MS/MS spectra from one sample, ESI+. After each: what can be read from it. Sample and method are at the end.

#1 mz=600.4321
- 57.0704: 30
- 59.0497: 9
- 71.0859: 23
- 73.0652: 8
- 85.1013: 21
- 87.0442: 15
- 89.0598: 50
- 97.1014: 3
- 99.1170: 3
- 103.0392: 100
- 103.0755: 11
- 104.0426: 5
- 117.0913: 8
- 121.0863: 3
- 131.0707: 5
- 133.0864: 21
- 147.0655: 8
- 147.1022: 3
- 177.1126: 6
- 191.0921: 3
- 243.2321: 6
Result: C29H62NO11+; most likely C29H58O11 as [M+NH4]+. No structure assigned. Retention 5.7 min.
Structure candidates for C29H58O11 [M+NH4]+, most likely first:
19% CCCCCCCCCCCOCCOCCOCCOCCOCCOCCOCCOCCOCC(=O)O (in silico)
81% not listed
Fragment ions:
57.0704 C4H9+
59.0497 C3H7O+
71.0859 C5H11+
73.0652 C4H9O+
85.1013 C6H13+
87.0442 C4H7O2+
89.0598 C4H9O2+
103.0392 C4H7O3+
103.0755 C5H11O2+
117.0913 C6H13O2+
131.0707 C6H11O3+
133.0864 C6H13O3+
147.0655 C6H11O4+
177.1126 C8H17O4+
243.2321 C15H31O2+

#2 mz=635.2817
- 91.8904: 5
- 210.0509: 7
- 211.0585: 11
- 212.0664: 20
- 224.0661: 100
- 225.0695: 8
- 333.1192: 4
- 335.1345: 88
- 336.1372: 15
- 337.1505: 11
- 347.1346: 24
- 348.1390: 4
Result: Unknown. Retention 5.7 min.

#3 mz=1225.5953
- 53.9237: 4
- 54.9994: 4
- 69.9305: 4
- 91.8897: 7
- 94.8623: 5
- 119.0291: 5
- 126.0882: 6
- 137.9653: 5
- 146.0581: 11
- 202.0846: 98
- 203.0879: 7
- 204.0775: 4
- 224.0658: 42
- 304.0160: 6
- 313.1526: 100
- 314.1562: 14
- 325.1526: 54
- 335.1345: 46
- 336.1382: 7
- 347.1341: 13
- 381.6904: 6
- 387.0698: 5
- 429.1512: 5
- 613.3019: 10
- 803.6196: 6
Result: No annotation. Retention 5.8 min.

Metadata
Organism or sample type: Homo sapiens
Acquired on: Q Exactive
Preparation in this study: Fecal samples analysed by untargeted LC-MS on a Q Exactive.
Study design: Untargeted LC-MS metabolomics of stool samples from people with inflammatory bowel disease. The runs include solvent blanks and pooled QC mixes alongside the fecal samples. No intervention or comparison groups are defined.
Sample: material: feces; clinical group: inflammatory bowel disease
Dataset: IBD Stool Samples Metabolomics
